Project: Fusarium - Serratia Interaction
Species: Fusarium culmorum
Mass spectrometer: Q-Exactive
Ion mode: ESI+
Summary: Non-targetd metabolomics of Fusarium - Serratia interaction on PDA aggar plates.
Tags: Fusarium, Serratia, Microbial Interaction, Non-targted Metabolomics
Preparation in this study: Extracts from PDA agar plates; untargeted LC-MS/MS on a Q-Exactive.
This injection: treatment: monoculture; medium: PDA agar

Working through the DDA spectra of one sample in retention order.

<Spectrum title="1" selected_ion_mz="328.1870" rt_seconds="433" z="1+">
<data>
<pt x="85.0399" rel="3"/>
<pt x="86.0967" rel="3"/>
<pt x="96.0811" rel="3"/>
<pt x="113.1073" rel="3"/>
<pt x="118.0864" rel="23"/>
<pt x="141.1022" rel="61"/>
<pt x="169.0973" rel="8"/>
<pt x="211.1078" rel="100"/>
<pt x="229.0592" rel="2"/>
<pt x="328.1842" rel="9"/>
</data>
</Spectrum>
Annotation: Ion C15H26N3O5+, likely [M+H]+ of C15H25N3O5; structure open. Confidence 0.99.
Candidates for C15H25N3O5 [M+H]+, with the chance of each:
- CC(C)CC1NC(=O)C(CC(=O)NC(C(=O)O)C(C)C)NC1=O (in silico), p=0.13
- CC(C)C(NC(=O)CCC1NC(=O)C(C(C)C)NC1=O)C(=O)O (in silico), p=0.04
- something else, p=0.83
Assigned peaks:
- 118.0864 = C5H12NO2+
- 141.1022 = C7H13N2O+
- 169.0973 = C8H13N2O2+
- 211.1078 = C10H15N2O3+
- 328.1842 = C15H26N3O5+ (precursor)

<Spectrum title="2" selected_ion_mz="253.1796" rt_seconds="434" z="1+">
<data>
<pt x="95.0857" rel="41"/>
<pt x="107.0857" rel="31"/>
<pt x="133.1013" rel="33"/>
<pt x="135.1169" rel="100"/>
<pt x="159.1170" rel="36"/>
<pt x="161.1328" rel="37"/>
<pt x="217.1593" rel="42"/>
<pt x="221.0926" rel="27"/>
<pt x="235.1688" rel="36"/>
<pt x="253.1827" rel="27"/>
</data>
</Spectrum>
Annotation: Ion formula C15H25O3+; adduct and structure open. Confidence 1.00.
Assigned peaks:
- 95.0857 = C7H11+
- 107.0857 = C8H11+
- 133.1013 = C10H13+
- 135.1169 = C10H15+
- 159.1170 = C12H15+
- 161.1328 = C12H17+
- 217.1593 = C15H21O+
- 235.1688 = C15H23O2+
- 253.1827 = C15H25O3+ (precursor)

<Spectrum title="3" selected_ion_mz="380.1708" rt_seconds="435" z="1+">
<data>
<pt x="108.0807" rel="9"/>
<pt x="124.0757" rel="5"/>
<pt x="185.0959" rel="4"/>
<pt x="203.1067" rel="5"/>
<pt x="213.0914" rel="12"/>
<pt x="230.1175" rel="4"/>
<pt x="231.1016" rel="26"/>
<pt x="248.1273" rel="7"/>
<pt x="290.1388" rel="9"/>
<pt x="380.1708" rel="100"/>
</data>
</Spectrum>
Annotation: Ion formula C19H26NO7+; adduct and structure open. Confidence 0.99.
Assigned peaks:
- 108.0807 = C7H10N+
- 124.0757 = C7H10NO+
- 185.0959 = C13H13O+
- 203.1067 = C13H15O2+
- 213.0914 = C14H13O2+
- 230.1175 = C14H16NO2+
- 231.1016 = C14H15O3+
- 248.1273 = C14H18NO3+
- 290.1388 = C16H20NO4+
- 380.1708 = C19H26NO7+ (precursor)

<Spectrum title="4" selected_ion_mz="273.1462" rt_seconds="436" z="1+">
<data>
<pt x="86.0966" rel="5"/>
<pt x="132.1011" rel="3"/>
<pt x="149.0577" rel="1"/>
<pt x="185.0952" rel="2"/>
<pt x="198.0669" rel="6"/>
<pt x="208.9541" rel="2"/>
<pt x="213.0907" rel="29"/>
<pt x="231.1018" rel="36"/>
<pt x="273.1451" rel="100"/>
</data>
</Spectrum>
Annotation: Unassigned.

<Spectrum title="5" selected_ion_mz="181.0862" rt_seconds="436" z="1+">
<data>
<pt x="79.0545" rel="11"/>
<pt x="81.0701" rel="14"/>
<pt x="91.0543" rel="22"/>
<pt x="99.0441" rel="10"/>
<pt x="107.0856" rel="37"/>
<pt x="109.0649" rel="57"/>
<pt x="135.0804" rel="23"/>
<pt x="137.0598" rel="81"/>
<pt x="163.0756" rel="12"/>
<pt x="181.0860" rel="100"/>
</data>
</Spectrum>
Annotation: Ion formula C10H13O3+; adduct and structure open. Confidence 1.00.
Assigned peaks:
- 79.0545 = C6H7+
- 81.0701 = C6H9+
- 91.0543 = C7H7+
- 99.0441 = C5H7O2+
- 107.0856 = C8H11+
- 109.0649 = C7H9O+
- 135.0804 = C9H11O+
- 137.0598 = C8H9O2+
- 163.0756 = C10H11O2+
- 181.0860 = C10H13O3+ (precursor)

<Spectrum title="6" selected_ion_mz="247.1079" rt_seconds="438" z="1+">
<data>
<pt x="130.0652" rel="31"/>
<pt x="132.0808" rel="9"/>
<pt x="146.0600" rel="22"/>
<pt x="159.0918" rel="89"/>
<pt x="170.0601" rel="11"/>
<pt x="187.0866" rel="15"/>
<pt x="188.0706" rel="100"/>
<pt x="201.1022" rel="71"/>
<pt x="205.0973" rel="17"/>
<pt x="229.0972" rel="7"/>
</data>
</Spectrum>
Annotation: Level 2: N-Acetyltryptophan | C13H14N2O3 | [M+H]+ | CC(=O)NC(Cc1c[nH]c2ccccc12)C(=O)O.
Assigned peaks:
- 130.0652 = C9H8N+ indolylmethyl (quinolinium)
- 132.0808 = C9H10N+
- 146.0600 = C9H8NO+
- 159.0918 = C10H11N2+ tryptophan immonium
- 170.0601 = C11H8NO+
- 187.0866 = C11H11N2O+
- 188.0706 = C11H10NO2+
- 201.1022 = C12H13N2O+
- 205.0973 = C11H13N2O2+
- 229.0972 = C13H13N2O2+

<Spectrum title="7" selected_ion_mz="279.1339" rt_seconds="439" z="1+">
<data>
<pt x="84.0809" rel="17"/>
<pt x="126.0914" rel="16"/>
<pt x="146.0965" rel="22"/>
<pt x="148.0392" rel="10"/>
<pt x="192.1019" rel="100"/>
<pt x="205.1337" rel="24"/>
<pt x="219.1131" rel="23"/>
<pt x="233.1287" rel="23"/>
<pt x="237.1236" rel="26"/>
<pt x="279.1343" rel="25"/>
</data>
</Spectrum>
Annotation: Ion formula C14H19N2O4+; adduct and structure open. Confidence 0.97.
Candidates, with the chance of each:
- CC(=O)NC(CCCCn1c(C=O)ccc1CO)C(=O)O as [M+H-H2O]+ (in silico), p=0.08
- CC(=O)NCCCCC1C(=O)OCc2ccc(C=O)n21 as [M+H]+ (in silico), p=0.04
- CC(=O)NC(C=O)CCCCn1c(C=O)ccc1C=O as [M+H]+ (in silico), p=0.03
- something else, p=0.85
Assigned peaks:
- 84.0809 = C5H10N+
- 126.0914 = C7H12NO+
- 146.0965 = C10H12N+
- 148.0392 = C8H6NO2+
- 192.1019 = C11H14NO2+
- 205.1337 = C12H17N2O+
- 219.1131 = C12H15N2O2+
- 233.1287 = C13H17N2O2+
- 237.1236 = C12H17N2O3+
- 279.1343 = C14H19N2O4+ (precursor)

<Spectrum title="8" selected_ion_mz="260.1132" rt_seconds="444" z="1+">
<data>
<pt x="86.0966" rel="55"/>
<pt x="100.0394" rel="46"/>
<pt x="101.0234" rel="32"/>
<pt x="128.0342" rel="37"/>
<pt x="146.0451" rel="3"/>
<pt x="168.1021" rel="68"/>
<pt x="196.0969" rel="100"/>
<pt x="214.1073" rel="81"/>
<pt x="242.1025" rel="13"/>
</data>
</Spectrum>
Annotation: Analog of 2-(3-carboxypropanoylamino)-3-methylpentanoic acid (CCC(C)C(N=C(O)CCC(=O)O)C(=O)O); mass difference +27.9949, +CO. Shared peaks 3, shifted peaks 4. That gives C11H17NO6 ([M+H]+). The scaffold is a hypothesis.
Assigned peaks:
- 86.0966 = C5H12N+
- 100.0394 = C4H6NO2+
- 101.0234 = C4H5O3+
- 128.0342 = C5H6NO3+
- 146.0451 = C5H8NO4+
- 168.1021 = C9H14NO2+
- 196.0969 = C10H14NO3+
- 214.1073 = C10H16NO4+
- 242.1025 = C11H16NO5+

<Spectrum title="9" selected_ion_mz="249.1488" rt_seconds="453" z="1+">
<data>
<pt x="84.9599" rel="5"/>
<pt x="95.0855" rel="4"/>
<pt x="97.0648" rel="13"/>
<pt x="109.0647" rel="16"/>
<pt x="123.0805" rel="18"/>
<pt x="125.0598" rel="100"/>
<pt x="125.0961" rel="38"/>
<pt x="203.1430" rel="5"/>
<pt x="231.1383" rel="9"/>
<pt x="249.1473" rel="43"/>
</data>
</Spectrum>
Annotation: Ion formula C15H21O3+; adduct and structure open. Confidence 1.00.
Assigned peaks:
- 95.0855 = C7H11+
- 97.0648 = C6H9O+
- 109.0647 = C7H9O+
- 123.0805 = C8H11O+
- 125.0598 = C7H9O2+
- 125.0961 = C8H13O+
- 203.1430 = C14H19O+
- 231.1383 = C15H19O2+
- 249.1473 = C15H21O3+ (precursor)

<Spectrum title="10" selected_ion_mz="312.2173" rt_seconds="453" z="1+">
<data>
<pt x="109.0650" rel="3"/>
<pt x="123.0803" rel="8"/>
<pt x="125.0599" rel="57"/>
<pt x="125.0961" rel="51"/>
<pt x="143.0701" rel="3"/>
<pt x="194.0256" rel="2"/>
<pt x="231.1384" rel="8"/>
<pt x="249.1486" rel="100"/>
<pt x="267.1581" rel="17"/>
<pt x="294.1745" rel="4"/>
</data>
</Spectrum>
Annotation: Ion formula C17H30NO4+; adduct and structure open. Confidence 0.99.
Assigned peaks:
- 123.0803 = C8H11O+
- 125.0599 = C7H9O2+
- 125.0961 = C8H13O+
- 231.1384 = C15H19O2+
- 249.1486 = C15H21O3+
- 267.1581 = C15H23O4+

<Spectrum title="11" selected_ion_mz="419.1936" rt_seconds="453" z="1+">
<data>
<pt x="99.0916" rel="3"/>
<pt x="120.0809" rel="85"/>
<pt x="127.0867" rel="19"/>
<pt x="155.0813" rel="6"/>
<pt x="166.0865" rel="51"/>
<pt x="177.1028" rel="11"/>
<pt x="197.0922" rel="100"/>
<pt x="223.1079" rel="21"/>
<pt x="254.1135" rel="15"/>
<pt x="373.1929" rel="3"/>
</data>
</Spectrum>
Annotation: Ion C20H27N4O6+, likely [M+H]+ of C20H26N4O6; structure open. Confidence 0.96.
Assigned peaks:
- 120.0809 = C8H10N+
- 127.0867 = C6H11N2O+
- 155.0813 = C7H11N2O2+
- 166.0865 = C9H12NO2+
- 177.1028 = C10H13N2O+
- 197.0922 = C9H13N2O3+
- 223.1079 = C11H15N2O3+
- 254.1135 = C11H16N3O4+

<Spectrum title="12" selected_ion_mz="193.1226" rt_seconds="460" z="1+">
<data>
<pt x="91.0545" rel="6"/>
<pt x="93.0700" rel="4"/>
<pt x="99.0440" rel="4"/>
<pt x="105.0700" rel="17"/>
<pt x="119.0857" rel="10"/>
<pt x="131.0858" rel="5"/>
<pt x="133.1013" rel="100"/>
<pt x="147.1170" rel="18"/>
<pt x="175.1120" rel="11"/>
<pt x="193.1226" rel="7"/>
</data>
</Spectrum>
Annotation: Ion formula C12H17O2+; adduct and structure open. Confidence 1.00.
Assigned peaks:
- 91.0545 = C7H7+
- 105.0700 = C8H9+
- 119.0857 = C9H11+
- 131.0858 = C10H11+
- 133.1013 = C10H13+
- 147.1170 = C11H15+
- 175.1120 = C12H15O+
- 193.1226 = C12H17O2+ (precursor)

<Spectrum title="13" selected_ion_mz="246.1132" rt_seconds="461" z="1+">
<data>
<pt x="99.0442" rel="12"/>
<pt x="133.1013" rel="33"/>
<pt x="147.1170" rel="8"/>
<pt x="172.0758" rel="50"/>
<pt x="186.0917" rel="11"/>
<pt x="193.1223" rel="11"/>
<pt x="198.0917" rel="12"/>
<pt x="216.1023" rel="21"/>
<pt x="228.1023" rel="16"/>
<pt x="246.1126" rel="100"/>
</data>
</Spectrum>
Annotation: Ion formula C14H16NO3+; adduct and structure open. Confidence 0.99.
Assigned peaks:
- 99.0442 = C5H7O2+
- 133.1013 = C10H13+
- 147.1170 = C11H15+
- 172.0758 = C11H10NO+
- 186.0917 = C12H12NO+
- 198.0917 = C13H12NO+
- 216.1023 = C13H14NO2+
- 228.1023 = C14H14NO2+
- 246.1126 = C14H16NO3+ (precursor)

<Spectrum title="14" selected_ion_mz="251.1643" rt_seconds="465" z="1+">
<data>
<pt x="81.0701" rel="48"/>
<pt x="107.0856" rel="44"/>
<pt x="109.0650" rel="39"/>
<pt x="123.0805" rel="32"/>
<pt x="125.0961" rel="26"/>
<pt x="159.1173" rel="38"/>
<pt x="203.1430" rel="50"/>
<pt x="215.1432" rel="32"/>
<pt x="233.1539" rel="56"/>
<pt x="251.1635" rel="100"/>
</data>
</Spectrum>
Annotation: Ion C15H23O3+, likely [M+H]+ of C15H22O3; structure open. Confidence 0.90.
Assigned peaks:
- 81.0701 = C6H9+
- 107.0856 = C8H11+
- 109.0650 = C7H9O+
- 123.0805 = C8H11O+
- 125.0961 = C8H13O+
- 159.1173 = C12H15+
- 203.1430 = C14H19O+
- 215.1432 = C15H19O+
- 233.1539 = C15H21O2+
- 251.1635 = C15H23O3+ (precursor)

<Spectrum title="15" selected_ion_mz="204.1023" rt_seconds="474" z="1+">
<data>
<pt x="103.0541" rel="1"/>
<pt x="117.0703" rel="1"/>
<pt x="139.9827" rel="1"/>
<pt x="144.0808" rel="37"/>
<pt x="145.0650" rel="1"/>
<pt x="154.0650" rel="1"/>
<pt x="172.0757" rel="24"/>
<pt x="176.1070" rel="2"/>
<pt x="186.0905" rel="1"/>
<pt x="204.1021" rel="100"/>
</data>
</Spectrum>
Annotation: Ion formula C12H14NO2+; adduct and structure open. Confidence 1.00.
Assigned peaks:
- 144.0808 = C10H10N+
- 172.0757 = C11H10NO+
- 176.1070 = C11H14NO+
- 204.1021 = C12H14NO2+ (precursor)

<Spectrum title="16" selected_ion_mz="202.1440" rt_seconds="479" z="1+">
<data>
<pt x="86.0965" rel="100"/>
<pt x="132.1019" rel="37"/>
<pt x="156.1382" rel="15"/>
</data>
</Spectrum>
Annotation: Ion C10H20NO3+, likely [M+H]+ of C10H19NO3; structure open. Confidence 1.00.
Assigned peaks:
- 86.0965 = C5H12N+
- 132.1019 = C6H14NO2+
- 156.1382 = C9H18NO+

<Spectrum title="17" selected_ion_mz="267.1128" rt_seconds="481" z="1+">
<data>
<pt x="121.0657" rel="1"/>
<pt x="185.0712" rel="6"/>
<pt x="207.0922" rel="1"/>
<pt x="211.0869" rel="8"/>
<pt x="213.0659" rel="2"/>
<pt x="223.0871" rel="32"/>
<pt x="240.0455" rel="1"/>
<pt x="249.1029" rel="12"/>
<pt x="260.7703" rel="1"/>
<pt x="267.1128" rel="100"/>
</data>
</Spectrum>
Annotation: Ion C16H15N2O2+, likely [M+H]+ of C16H14N2O2; structure open. Confidence 0.96.
Candidates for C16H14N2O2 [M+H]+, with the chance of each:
- O=CCCCC(=O)c1nccc2c1[nH]c1ccccc12 (in silico), p=0.11
- CC(=O)CCC(=O)c1nccc2c1[nH]c1ccccc12 (in silico), p=0.05
- something else, p=0.84
Assigned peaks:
- 185.0712 = C11H9N2O+
- 211.0869 = C13H11N2O+
- 213.0659 = C12H9N2O2+
- 223.0871 = C14H11N2O+
- 249.1029 = C16H13N2O+
- 267.1128 = C16H15N2O2+ (precursor)

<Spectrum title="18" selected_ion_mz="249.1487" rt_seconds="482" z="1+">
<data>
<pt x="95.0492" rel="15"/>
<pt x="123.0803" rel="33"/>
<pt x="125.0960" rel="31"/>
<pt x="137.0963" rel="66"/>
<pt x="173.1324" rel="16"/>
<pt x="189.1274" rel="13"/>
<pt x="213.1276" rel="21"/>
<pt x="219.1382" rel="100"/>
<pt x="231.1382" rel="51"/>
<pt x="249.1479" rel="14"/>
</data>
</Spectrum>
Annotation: Ion formula C15H21O3+; adduct and structure open. Confidence 1.00.
Assigned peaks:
- 95.0492 = C6H7O+
- 123.0803 = C8H11O+
- 125.0960 = C8H13O+
- 137.0963 = C9H13O+
- 173.1324 = C13H17+
- 189.1274 = C13H17O+
- 213.1276 = C15H17O+
- 219.1382 = C14H19O2+
- 231.1382 = C15H19O2+
- 249.1479 = C15H21O3+ (precursor)

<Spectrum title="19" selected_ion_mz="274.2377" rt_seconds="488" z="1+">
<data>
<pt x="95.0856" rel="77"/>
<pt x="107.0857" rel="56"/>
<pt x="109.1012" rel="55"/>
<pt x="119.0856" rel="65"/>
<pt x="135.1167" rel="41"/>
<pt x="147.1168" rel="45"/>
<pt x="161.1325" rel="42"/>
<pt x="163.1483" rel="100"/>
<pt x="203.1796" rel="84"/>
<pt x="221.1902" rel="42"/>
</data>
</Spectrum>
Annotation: Ion C15H32NO3+, likely [M+NH4]+ of C15H28O3; structure open. Confidence 0.78.
Assigned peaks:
- 95.0856 = C7H11+
- 107.0857 = C8H11+
- 109.1012 = C8H13+
- 119.0856 = C9H11+
- 135.1167 = C10H15+
- 147.1168 = C11H15+
- 161.1325 = C12H17+
- 163.1483 = C12H19+
- 203.1796 = C15H23+
- 221.1902 = C15H25O+

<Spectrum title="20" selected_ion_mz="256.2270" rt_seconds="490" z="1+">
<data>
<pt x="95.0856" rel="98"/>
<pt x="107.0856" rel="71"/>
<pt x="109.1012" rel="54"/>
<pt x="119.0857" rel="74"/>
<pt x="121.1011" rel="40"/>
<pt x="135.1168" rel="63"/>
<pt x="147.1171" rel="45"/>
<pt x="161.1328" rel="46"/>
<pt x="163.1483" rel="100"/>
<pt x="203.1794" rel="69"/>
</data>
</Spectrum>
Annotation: Ion C15H30NO2+, likely [M+NH4]+ of C15H26O2; structure open. Confidence 0.85.
Assigned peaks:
- 95.0856 = C7H11+
- 107.0856 = C8H11+
- 109.1012 = C8H13+
- 119.0857 = C9H11+
- 121.1011 = C9H13+
- 135.1168 = C10H15+
- 161.1328 = C12H17+
- 163.1483 = C12H19+
- 203.1794 = C15H23+
